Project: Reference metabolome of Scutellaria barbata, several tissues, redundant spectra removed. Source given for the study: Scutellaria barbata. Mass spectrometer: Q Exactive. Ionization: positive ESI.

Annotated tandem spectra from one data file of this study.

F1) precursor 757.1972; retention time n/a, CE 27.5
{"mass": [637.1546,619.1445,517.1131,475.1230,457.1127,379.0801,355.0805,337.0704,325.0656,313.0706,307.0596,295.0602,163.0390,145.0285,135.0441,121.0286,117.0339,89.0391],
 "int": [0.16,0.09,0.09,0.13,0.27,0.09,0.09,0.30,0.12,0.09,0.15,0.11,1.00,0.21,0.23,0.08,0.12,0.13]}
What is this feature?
Likely formula C36H36O18 ([M+H]+, ion C36H37O18+).

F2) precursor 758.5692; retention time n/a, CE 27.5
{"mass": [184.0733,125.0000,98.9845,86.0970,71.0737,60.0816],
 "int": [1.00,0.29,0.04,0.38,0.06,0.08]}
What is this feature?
PC 34:2, C42H80NO8P, [M+H]+; phosphatidylcholine by its class-specific fragments.

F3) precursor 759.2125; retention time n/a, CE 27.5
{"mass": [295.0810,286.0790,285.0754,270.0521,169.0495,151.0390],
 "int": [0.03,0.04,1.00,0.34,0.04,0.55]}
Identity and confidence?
Best formula C36H38O18 as [M+H]+; not identified further.

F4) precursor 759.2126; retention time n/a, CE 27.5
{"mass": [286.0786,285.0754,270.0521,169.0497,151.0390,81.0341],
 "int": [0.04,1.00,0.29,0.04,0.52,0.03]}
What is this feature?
Formula C36H38O18 ([M+H]+), rings plus double bonds: 18. No structure assigned.

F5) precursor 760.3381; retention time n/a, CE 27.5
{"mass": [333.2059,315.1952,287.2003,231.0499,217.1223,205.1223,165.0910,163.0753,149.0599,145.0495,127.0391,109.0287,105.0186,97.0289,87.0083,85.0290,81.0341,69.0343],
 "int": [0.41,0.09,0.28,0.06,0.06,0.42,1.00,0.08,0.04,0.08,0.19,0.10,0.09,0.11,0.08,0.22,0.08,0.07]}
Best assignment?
Likely formula C35H50O17 ([M+NH4]+, ion C35H54NO17+). Class: Prenol lipids.

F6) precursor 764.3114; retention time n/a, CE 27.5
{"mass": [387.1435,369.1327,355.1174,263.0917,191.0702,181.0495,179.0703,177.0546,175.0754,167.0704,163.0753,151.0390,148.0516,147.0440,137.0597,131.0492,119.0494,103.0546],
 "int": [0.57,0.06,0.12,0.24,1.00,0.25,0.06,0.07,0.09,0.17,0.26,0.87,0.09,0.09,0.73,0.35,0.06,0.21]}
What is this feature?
Likely formula C37H46O16 ([M+NH4]+, ion C37H50NO16+).

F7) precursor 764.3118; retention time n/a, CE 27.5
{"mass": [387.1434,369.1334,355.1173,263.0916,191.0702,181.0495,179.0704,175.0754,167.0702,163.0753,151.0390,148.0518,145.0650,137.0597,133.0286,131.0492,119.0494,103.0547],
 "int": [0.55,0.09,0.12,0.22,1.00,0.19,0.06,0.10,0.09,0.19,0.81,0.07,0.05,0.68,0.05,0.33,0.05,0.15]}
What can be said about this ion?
Likely formula C37H46O16 ([M+NH4]+, ion C37H50NO16+). Class: Lignan glycosides.

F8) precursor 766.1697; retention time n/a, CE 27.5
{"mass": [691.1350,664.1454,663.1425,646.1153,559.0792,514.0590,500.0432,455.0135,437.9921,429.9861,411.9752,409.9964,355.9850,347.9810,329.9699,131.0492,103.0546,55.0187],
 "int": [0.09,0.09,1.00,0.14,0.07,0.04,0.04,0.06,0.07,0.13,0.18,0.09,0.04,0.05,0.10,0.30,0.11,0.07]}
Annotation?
No annotation.

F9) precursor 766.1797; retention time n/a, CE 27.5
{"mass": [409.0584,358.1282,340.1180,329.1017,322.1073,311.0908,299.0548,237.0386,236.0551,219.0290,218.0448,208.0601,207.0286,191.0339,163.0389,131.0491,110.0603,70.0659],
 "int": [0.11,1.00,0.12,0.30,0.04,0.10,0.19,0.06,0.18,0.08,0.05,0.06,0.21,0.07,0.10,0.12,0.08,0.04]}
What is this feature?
No annotation.

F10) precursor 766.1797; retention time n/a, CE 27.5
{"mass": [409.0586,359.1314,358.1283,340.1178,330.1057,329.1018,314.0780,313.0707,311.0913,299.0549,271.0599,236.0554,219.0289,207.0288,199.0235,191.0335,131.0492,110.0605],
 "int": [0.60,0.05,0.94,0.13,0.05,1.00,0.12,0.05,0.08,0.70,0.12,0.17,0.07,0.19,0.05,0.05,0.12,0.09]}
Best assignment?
No confident match or formula.

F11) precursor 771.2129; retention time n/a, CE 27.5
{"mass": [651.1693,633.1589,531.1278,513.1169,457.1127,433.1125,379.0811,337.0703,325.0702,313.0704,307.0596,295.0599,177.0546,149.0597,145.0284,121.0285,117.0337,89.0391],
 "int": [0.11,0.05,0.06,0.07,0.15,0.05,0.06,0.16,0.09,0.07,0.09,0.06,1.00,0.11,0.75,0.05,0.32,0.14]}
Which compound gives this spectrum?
Composition C37H39O18+; not identified further.

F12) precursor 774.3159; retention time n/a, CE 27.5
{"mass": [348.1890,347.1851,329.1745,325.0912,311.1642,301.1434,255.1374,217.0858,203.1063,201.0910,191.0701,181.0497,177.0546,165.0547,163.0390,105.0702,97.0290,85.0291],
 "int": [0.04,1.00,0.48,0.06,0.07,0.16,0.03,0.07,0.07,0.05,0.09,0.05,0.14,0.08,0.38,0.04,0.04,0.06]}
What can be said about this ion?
Not annotated.

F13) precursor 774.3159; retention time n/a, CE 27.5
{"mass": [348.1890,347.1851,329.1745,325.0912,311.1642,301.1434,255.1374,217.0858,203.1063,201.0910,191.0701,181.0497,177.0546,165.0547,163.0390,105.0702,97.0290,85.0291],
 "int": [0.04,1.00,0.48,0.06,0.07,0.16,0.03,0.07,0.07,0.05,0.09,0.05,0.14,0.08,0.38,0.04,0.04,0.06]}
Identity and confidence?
Not annotated.

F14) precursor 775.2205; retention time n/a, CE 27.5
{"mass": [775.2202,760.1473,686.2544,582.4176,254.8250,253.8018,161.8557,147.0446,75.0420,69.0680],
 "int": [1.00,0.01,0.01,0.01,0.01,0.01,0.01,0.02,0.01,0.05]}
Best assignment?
No confident match or formula.

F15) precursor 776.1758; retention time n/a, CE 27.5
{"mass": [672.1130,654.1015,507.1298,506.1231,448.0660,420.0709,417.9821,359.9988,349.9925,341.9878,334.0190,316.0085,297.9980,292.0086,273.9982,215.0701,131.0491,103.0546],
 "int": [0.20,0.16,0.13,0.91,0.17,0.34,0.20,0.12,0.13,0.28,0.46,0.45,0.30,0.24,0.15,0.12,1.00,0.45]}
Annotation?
Not annotated.

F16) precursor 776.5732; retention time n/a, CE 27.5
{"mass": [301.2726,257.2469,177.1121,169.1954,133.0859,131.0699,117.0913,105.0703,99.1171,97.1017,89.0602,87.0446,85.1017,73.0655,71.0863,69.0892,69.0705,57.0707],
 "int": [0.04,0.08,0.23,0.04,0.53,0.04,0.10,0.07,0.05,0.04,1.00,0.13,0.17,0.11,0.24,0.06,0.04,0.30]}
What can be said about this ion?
Likely formula C38H78O14 ([M+NH4]+, ion C38H82NO14+).
Candidates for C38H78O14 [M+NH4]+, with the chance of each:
  CCCCCCCCCCCCOCCOCCOCCOCCOCCOCCOCCOCCOCCOCCOCCOCCOCCO: 0.47
  none of these: 0.53

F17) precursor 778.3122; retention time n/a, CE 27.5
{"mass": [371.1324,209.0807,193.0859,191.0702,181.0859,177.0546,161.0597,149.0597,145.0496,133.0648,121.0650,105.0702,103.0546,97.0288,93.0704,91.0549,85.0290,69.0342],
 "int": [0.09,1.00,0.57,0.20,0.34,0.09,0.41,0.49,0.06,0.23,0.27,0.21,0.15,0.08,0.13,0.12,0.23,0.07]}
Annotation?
Likely formula C34H48O19 ([M+NH4]+, ion C34H52NO19+).

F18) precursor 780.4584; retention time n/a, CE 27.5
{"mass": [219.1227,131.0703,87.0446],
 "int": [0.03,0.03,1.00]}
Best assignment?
Unknown.

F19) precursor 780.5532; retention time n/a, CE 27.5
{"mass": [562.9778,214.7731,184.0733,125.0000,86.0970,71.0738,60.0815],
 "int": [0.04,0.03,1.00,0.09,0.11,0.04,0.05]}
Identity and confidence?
Lipid: PC 36:5 (C44H78NO8P, [M+H]+).

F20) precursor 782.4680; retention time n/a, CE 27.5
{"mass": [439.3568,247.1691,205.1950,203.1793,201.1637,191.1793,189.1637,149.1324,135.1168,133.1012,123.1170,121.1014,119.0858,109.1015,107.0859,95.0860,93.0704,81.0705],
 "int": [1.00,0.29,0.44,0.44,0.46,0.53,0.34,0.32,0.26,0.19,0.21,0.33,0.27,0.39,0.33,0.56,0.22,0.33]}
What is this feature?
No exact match. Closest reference: Zingibroside R1, CC1(C)CCC2(C(=O)O)CCC3(C)C(=CCC4C5(C)CCC(OC6OC(C(=O)O)C(O)C(O)C6OC6OC(CO)C(O)C(O)C6O)C(C)(C)C5CCC43C)C2C1 ([M+NH4]+ 812.4791), shifted by -30.0106 (-CH2O). Likely C41H64O13, observed as [M+NH4]+. The link is tentative.
